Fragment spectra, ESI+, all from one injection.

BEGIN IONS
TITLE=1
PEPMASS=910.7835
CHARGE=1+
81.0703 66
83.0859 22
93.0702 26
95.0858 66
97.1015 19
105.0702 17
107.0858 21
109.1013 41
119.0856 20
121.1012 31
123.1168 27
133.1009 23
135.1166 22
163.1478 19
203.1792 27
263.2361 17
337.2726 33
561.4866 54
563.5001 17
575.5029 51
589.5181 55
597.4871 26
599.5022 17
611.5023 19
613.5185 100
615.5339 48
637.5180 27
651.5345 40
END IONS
triacylglycerol; TG 55:6; C58H100O6; [M+NH4]+. Only the total of carbons and double bonds is known. Retention time: 974 s. Collision energy 25.
Assigned peaks: 81.0703 C6H9+; 83.0859 C6H11+; 93.0702 C7H9+; 95.0858 C7H11+; 97.1015 C7H13+; 105.0702 C8H9+; 107.0858 C8H11+; 109.1013 C8H13+; 119.0856 C9H11+; 121.1012 C9H13+; 123.1168 C9H15+; 133.1009 C10H13+; 135.1166 C10H15+; 163.1478 C12H19+; 203.1792 C15H23+; 561.4866 C36H65O4+; 575.5029 C37H67O4+; 589.5181 C38H69O4+; 597.4871 C39H65O4+; 599.5022 C39H67O4+; 611.5023 C40H67O4+; 613.5185 C40H69O4+; 615.5339 C40H71O4+; 637.5180 C42H69O4+; 651.5345 C43H71O4+

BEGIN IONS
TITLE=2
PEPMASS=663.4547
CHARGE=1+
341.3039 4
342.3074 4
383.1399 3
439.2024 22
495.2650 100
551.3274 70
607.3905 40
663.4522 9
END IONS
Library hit: Tris(2,4-di-tert-butylphenyl)phosphate; C42H63O4P; [M+H]+; CC(C)(C)c1ccc(OP(=O)(Oc2ccc(C(C)(C)C)cc2C(C)(C)C)Oc2ccc(C(C)(C)C)cc2C(C)(C)C)c(C(C)(C)C)c1. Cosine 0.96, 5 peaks. Retention time: 974 s. Collision energy 25.
Assigned peaks: 383.1399 C22H24O4P+; 439.2024 C26H32O4P+; 495.2650 C30H40O4P+; 551.3274 C34H48O4P+; 607.3905 C38H56O4P+ loss of C4H8; 663.4522 C42H64O4P+ (precursor)

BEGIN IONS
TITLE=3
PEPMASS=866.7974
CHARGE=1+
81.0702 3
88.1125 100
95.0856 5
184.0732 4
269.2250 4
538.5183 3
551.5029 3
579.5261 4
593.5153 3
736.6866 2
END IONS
Not annotated. Retention time: 974 s. Collision energy 25.

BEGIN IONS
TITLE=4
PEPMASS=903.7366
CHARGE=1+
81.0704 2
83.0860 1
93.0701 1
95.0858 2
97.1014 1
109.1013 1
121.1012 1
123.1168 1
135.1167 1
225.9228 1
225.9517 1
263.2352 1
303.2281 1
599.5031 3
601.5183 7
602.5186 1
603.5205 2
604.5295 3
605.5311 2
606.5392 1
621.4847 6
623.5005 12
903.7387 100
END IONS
Ion C57H100NaO6+, likely [M+Na]+ of C57H100O6; structure open. (p = 0.91). Retention time: 975 s. Collision energy 25.
Assigned peaks: 81.0704 C6H9+; 83.0860 C6H11+; 93.0701 C7H9+; 95.0858 C7H11+; 97.1014 C7H13+; 109.1013 C8H13+; 121.1012 C9H13+; 123.1168 C9H15+; 135.1167 C10H15+; 263.2352 C16H32NaO+; 605.5311 C42H69O2+; 606.5392 C42H70O2+•; 621.4847 C39H66NaO4+; 623.5005 C39H68NaO4+; 903.7387 C57H100NaO6+ (precursor)

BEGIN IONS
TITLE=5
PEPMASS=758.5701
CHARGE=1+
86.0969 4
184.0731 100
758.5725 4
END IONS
Level 3: PC 34:2 | C42H80NO8P | [M+H]+. Only the total of carbons and double bonds is known. Retention time: 975 s. Collision energy 25.
Assigned peaks: 184.0731 C5H15NO4P+; 758.5725 C42H81NO8P+ (precursor)

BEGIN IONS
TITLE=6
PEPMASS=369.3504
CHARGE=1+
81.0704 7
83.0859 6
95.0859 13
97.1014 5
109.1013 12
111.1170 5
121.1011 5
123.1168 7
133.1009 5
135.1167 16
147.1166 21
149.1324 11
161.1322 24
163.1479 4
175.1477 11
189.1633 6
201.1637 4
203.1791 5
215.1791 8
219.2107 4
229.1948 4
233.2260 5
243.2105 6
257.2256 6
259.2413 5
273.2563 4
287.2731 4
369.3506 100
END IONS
The ion is C27H45+. (p = 1.00). Retention time: 977 s. Collision energy 25.
Assigned peaks: 81.0704 C6H9+; 83.0859 C6H11+; 95.0859 C7H11+; 97.1014 C7H13+; 109.1013 C8H13+; 111.1170 C8H15+; 121.1011 C9H13+; 123.1168 C9H15+; 133.1009 C10H13+; 135.1167 C10H15+; 147.1166 C11H15+; 149.1324 C11H17+; 161.1322 C12H17+; 163.1479 C12H19+; 175.1477 C13H19+; 189.1633 C14H21+; 201.1637 C15H21+; 203.1791 C15H23+; 215.1791 C16H23+; 219.2107 C16H27+; 229.1948 C17H25+; 233.2260 C17H29+; 243.2105 C18H27+; 287.2731 C21H35+ loss of C6H10; 369.3506 C27H45+ (precursor)

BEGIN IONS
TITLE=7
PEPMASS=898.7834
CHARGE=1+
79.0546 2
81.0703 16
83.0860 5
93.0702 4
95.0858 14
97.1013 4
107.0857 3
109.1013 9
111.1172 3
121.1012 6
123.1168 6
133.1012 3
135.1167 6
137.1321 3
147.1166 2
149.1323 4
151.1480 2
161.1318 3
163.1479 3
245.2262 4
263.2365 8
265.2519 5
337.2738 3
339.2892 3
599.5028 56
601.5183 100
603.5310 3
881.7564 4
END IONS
Lipid: TG 54:5 (C57H100O6, [M+NH4]+). Only the total of carbons and double bonds is known. Retention time: 977 s. Collision energy 25.
Assigned peaks: 81.0703 C6H9+; 83.0860 C6H11+; 93.0702 C7H9+; 95.0858 C7H11+; 97.1013 C7H13+; 109.1013 C8H13+; 121.1012 C9H13+; 123.1168 C9H15+; 135.1167 C10H15+; 263.2365 C18H31O+; 265.2519 C18H33O+; 599.5028 C39H67O4+; 601.5183 C39H69O4+

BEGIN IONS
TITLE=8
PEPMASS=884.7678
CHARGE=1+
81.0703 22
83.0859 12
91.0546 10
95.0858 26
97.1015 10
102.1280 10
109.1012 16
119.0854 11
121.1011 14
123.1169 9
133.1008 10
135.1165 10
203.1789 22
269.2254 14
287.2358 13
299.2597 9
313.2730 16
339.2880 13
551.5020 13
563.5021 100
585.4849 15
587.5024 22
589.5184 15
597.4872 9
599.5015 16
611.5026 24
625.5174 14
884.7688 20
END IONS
The ion is C56H102NO6+. Class: Glycerolipids. (p = 1.00). Retention time: 978 s. Collision energy 25.
Assigned peaks: 81.0703 C6H9+; 83.0859 C6H11+; 91.0546 C7H7+; 95.0858 C7H11+; 97.1015 C7H13+; 109.1012 C8H13+; 119.0854 C9H11+; 121.1011 C9H13+; 123.1169 C9H15+; 133.1008 C10H13+; 135.1165 C10H15+; 203.1789 C15H23+; 299.2597 C18H35O3+; 313.2730 C19H37O3+; 551.5020 C35H67O4+; 563.5021 C36H67O4+; 587.5024 C38H67O4+; 589.5184 C38H69O4+; 597.4872 C39H65O4+; 611.5026 C40H67O4+; 625.5174 C41H69O4+; 884.7688 C56H102NO6+ (precursor)

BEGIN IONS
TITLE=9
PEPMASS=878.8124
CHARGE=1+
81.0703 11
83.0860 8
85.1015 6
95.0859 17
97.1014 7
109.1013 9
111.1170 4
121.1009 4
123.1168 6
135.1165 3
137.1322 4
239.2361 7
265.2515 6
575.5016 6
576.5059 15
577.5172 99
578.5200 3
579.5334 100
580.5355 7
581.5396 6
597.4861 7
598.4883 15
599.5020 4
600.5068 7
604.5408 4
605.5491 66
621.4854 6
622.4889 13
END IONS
Ion C55H108NO6+, likely [M+NH4]+ of C55H104O6; structure open. (p = 0.96). Retention time: 979 s. Collision energy 25.
Assigned peaks: 81.0703 C6H9+; 83.0860 C6H11+; 85.1015 C6H13+; 95.0859 C7H11+; 97.1014 C7H13+; 109.1013 C8H13+; 111.1170 C8H15+; 123.1168 C9H15+; 579.5334 C37H71O4+; 605.5491 C39H73O4+

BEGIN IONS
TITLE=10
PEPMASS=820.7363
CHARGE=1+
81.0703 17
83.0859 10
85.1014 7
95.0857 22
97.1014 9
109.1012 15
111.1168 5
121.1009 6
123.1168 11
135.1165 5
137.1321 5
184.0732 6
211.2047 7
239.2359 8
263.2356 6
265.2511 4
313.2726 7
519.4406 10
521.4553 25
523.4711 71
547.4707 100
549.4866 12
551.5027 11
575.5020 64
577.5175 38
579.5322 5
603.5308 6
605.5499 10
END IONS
[M+NH4]+ of TG 48:2, C51H94O6 (rule-based lipid annotation). Sum composition; the individual chains are not resolved. Retention time: 981 s. Collision energy 25.
Assigned peaks: 81.0703 C6H9+; 83.0859 C6H11+; 85.1014 C6H13+; 95.0857 C7H11+; 97.1014 C7H13+; 109.1012 C8H13+; 111.1168 C8H15+; 121.1009 C9H13+; 123.1168 C9H15+; 135.1165 C10H15+; 137.1321 C10H17+; 519.4406 C33H59O4+; 521.4553 C33H61O4+; 523.4711 C33H63O4+; 547.4707 C35H63O4+; 549.4866 C35H65O4+; 551.5027 C35H67O4+; 575.5020 C37H67O4+; 577.5175 C37H69O4+; 605.5499 C39H73O4+

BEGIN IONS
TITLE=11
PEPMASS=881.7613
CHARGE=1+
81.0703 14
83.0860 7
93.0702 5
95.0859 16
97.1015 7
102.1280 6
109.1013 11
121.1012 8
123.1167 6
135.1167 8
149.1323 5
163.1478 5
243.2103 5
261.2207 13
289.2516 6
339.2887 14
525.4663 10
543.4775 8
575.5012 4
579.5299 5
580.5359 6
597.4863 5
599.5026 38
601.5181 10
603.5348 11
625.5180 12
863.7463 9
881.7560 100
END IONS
Ion C57H101O6+, likely [M+H]+ of C57H100O6; structure open. (p = 0.91). Retention time: 981 s. Collision energy 25.
Assigned peaks: 81.0703 C6H9+; 83.0860 C6H11+; 93.0702 C7H9+; 95.0859 C7H11+; 97.1015 C7H13+; 109.1013 C8H13+; 121.1012 C9H13+; 123.1167 C9H15+; 135.1167 C10H15+; 149.1323 C11H17+; 163.1478 C12H19+; 243.2103 C18H27+; 261.2207 C18H29O+; 339.2887 C21H39O3+; 525.4663 C36H61O2+; 543.4775 C36H63O3+; 597.4863 C39H65O4+; 599.5026 C39H67O4+; 601.5181 C39H69O4+; 603.5348 C39H71O4+; 625.5180 C41H69O4+; 863.7463 C57H99O5+ loss of H2O; 881.7560 C57H101O6+ (precursor)

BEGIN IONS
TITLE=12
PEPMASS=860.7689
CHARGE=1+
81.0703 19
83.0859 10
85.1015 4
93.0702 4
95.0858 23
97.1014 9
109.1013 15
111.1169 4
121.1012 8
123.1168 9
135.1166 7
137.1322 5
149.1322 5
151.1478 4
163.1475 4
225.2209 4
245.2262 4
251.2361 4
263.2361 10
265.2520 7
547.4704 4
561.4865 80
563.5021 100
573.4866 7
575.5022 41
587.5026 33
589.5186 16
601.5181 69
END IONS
Level 3: TG 51:3 | C54H98O6 | [M+NH4]+. Only the total of carbons and double bonds is known. Retention time: 981 s. Collision energy 25.
Assigned peaks: 81.0703 C6H9+; 83.0859 C6H11+; 95.0858 C7H11+; 97.1014 C7H13+; 109.1013 C8H13+; 111.1169 C8H15+; 121.1012 C9H13+; 123.1168 C9H15+; 135.1166 C10H15+; 137.1322 C10H17+; 149.1322 C11H17+; 265.2520 C18H33O+; 561.4865 C36H65O4+; 563.5021 C36H67O4+; 573.4866 C37H65O4+; 575.5022 C37H67O4+; 587.5026 C38H67O4+; 589.5186 C38H69O4+; 601.5181 C39H69O4+

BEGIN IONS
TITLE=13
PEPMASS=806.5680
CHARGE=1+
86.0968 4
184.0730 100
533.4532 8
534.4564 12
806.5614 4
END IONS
phosphatidylcholine; PC 38:6; C46H80NO8P; [M+H]+. Retention time: 981 s. Collision energy 25.
Assigned peaks: 86.0968 C5H12N+; 184.0730 C5H15NO4P+; 806.5614 C46H81NO8P+ (precursor)

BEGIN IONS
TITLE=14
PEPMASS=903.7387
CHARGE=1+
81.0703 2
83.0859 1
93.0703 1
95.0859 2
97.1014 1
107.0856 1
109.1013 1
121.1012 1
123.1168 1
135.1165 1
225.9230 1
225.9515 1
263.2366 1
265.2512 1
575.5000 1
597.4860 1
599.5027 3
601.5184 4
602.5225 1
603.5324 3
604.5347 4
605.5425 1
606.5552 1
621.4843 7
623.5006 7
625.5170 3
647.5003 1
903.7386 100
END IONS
Ion C57H100NaO6+, likely [M+Na]+ of C57H100O6; structure open. (p = 0.90). Retention time: 982 s. Collision energy 25.
Assigned peaks: 81.0703 C6H9+; 83.0859 C6H11+; 93.0703 C7H9+; 95.0859 C7H11+; 97.1014 C7H13+; 107.0856 C8H11+; 109.1013 C8H13+; 121.1012 C9H13+; 123.1168 C9H15+; 135.1165 C10H15+; 263.2366 C18H31O+; 265.2512 C16H34NaO+; 575.5000 C35H68NaO4+; 597.4860 C37H66NaO4+; 603.5324 C37H72NaO4+; 621.4843 C39H66NaO4+; 623.5006 C39H68NaO4+; 625.5170 C39H70NaO4+; 647.5003 C41H68NaO4+; 903.7386 C57H100NaO6+ (precursor)

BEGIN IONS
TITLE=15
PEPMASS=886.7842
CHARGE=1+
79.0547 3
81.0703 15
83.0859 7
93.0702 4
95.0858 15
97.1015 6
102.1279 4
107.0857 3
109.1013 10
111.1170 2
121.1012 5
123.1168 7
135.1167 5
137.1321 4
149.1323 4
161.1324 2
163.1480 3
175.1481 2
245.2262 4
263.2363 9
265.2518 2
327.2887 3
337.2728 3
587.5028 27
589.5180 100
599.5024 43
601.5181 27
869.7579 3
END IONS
Level 3: TG 53:4 | C56H100O6 | [M+NH4]+. Sum composition; the individual chains are not resolved. Retention time: 982 s. Collision energy 25.
Assigned peaks: 81.0703 C6H9+; 83.0859 C6H11+; 95.0858 C7H11+; 97.1015 C7H13+; 109.1013 C8H13+; 121.1012 C9H13+; 123.1168 C9H15+; 135.1167 C10H15+; 263.2363 C18H31O+; 587.5028 C38H67O4+; 589.5180 C38H69O4+; 599.5024 C39H67O4+; 601.5181 C39H69O4+

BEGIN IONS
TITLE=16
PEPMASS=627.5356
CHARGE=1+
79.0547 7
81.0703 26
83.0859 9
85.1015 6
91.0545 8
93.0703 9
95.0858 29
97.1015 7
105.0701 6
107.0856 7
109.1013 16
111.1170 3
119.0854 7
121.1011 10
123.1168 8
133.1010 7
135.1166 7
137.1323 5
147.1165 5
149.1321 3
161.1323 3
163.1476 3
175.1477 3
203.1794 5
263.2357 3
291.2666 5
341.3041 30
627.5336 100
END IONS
Ion C41H71O4+, likely [M+H-H2O]+ of C41H72O5; structure open. (p = 0.91). Retention time: 982 s. Collision energy 25.
Assigned peaks: 79.0547 C6H7+; 81.0703 C6H9+; 83.0859 C6H11+; 85.1015 C6H13+; 91.0545 C7H7+; 93.0703 C7H9+; 95.0858 C7H11+; 97.1015 C7H13+; 105.0701 C8H9+; 107.0856 C8H11+; 109.1013 C8H13+; 111.1170 C8H15+; 119.0854 C9H11+; 121.1011 C9H13+; 123.1168 C9H15+; 133.1010 C10H13+; 135.1166 C10H15+; 137.1323 C10H17+; 147.1165 C11H15+; 149.1321 C11H17+; 161.1323 C12H17+; 163.1476 C12H19+; 175.1477 C13H19+; 203.1794 C15H23+; 341.3041 C21H41O3+; 627.5336 C41H71O4+ (precursor)

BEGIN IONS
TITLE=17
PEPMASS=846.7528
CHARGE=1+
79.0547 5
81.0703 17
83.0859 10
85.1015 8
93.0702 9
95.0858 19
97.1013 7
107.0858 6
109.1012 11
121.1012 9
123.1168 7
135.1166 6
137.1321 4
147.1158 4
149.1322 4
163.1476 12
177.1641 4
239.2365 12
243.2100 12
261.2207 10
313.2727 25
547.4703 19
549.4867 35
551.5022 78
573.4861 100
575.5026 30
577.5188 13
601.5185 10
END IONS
Level 3: TG 50:3 | C53H96O6 | [M+NH4]+. Retention time: 983 s. Collision energy 25.
Assigned peaks: 79.0547 C6H7+; 81.0703 C6H9+; 83.0859 C6H11+; 85.1015 C6H13+; 93.0702 C7H9+; 95.0858 C7H11+; 97.1013 C7H13+; 107.0858 C8H11+; 109.1012 C8H13+; 121.1012 C9H13+; 123.1168 C9H15+; 135.1166 C10H15+; 163.1476 C12H19+; 239.2365 C16H31O+; 243.2100 C18H27+; 261.2207 C18H29O+; 549.4867 C35H65O4+; 551.5022 C35H67O4+; 573.4861 C37H65O4+; 575.5026 C37H67O4+; 577.5188 C37H69O4+; 601.5185 C39H69O4+

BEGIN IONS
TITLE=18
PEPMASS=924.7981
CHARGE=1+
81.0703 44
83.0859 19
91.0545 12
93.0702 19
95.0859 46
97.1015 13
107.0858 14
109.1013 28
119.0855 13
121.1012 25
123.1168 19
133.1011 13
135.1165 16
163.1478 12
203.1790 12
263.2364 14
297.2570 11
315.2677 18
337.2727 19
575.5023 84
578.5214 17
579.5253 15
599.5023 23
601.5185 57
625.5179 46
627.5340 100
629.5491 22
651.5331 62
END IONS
triacylglycerol; TG 56:6; C59H102O6; [M+NH4]+. Sum composition; the individual chains are not resolved. Retention time: 983 s. Collision energy 25.
Assigned peaks: 81.0703 C6H9+; 83.0859 C6H11+; 91.0545 C7H7+; 93.0702 C7H9+; 95.0859 C7H11+; 97.1015 C7H13+; 107.0858 C8H11+; 109.1013 C8H13+; 119.0855 C9H11+; 121.1012 C9H13+; 123.1168 C9H15+; 133.1011 C10H13+; 135.1165 C10H15+; 163.1478 C12H19+; 203.1790 C15H23+; 263.2364 C18H31O+; 297.2570 C22H33+; 315.2677 C22H35O+; 575.5023 C37H67O4+; 599.5023 C39H67O4+; 601.5185 C39H69O4+; 625.5179 C41H69O4+; 627.5340 C41H71O4+; 629.5491 C41H73O4+; 651.5331 C43H71O4+

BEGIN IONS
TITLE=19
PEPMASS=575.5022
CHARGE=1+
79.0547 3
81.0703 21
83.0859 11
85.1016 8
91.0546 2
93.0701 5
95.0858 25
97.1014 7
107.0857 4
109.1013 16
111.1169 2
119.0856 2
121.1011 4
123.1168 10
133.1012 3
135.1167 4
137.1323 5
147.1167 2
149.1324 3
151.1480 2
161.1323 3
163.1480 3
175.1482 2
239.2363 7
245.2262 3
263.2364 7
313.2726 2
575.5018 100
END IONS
The ion is C37H67O4+. Class: Glycerolipids. (p = 1.00). Retention time: 983 s. Collision energy 25.
Assigned peaks: 79.0547 C6H7+; 81.0703 C6H9+; 83.0859 C6H11+; 85.1016 C6H13+; 91.0546 C7H7+; 93.0701 C7H9+; 95.0858 C7H11+; 97.1014 C7H13+; 107.0857 C8H11+; 109.1013 C8H13+; 111.1169 C8H15+; 119.0856 C9H11+; 121.1011 C9H13+; 123.1168 C9H15+; 133.1012 C10H13+; 135.1167 C10H15+; 137.1323 C10H17+; 147.1167 C11H15+; 149.1324 C11H17+; 151.1480 C11H19+; 161.1323 C12H17+; 163.1480 C12H19+; 175.1482 C13H19+; 239.2363 C16H31O+; 245.2262 C18H29+; 263.2364 C18H31O+; 575.5018 C37H67O4+ (precursor)

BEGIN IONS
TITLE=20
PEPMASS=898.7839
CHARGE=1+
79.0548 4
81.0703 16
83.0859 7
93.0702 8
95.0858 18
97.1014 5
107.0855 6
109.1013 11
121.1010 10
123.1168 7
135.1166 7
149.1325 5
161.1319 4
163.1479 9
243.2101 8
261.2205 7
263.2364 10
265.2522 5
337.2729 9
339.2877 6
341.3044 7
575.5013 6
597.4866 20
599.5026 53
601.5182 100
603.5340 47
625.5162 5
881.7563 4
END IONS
triacylglycerol; TG 54:5; C57H100O6; [M+NH4]+. Only the total of carbons and double bonds is known. Retention time: 984 s. Collision energy 25.
Assigned peaks: 79.0548 C6H7+; 81.0703 C6H9+; 83.0859 C6H11+; 93.0702 C7H9+; 95.0858 C7H11+; 97.1014 C7H13+; 107.0855 C8H11+; 109.1013 C8H13+; 121.1010 C9H13+; 123.1168 C9H15+; 135.1166 C10H15+; 149.1325 C11H17+; 161.1319 C12H17+; 163.1479 C12H19+; 243.2101 C18H27+; 263.2364 C18H31O+; 265.2522 C18H33O+; 337.2729 C21H37O3+; 341.3044 C21H41O3+; 597.4866 C39H65O4+; 599.5026 C39H67O4+; 601.5182 C39H69O4+; 603.5340 C39H71O4+

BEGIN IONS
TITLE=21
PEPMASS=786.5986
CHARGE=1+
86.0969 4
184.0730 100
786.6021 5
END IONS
The ion is C44H85NO8P+. (p = 1.00). Retention time: 985 s. Collision energy 25.
Assigned peaks: 184.0730 C5H15NO4P+; 786.6021 C44H85NO8P+ (precursor)

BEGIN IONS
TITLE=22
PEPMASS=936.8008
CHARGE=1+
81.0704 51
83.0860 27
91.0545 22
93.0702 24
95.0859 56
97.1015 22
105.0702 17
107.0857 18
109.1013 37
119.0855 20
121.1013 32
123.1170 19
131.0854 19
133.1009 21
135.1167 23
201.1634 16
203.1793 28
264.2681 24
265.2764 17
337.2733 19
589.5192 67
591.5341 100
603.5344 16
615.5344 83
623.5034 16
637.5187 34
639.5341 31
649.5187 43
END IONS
The ion is C60H106NO6+. (p = 0.99). Retention time: 985 s. Collision energy 25.
Assigned peaks: 81.0704 C6H9+; 83.0860 C6H11+; 91.0545 C7H7+; 93.0702 C7H9+; 95.0859 C7H11+; 97.1015 C7H13+; 105.0702 C8H9+; 107.0857 C8H11+; 109.1013 C8H13+; 119.0855 C9H11+; 121.1013 C9H13+; 123.1170 C9H15+; 131.0854 C10H11+; 133.1009 C10H13+; 135.1167 C10H15+; 201.1634 C15H21+; 203.1793 C15H23+; 264.2681 C18H34N+; 337.2733 C21H37O3+; 589.5192 C38H69O4+; 591.5341 C38H71O4+; 603.5344 C39H71O4+; 615.5344 C40H71O4+; 623.5034 C41H67O4+; 637.5187 C42H69O4+; 639.5341 C42H71O4+; 649.5187 C43H69O4+

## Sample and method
Species: Mus musculus
Acquired on: Thermo Q Exactive Plus Orbitrap
Run details: method: positive mode, reversed phase C18; time: 3 h NAC; treatment: 24 h fasting then N-acetylcysteine; genotype: wild type; material: liver; chromatography: Reversed phase; ACQUITY UPLC CSH C18 (100 x 2.1mm,1.7um)
Dataset: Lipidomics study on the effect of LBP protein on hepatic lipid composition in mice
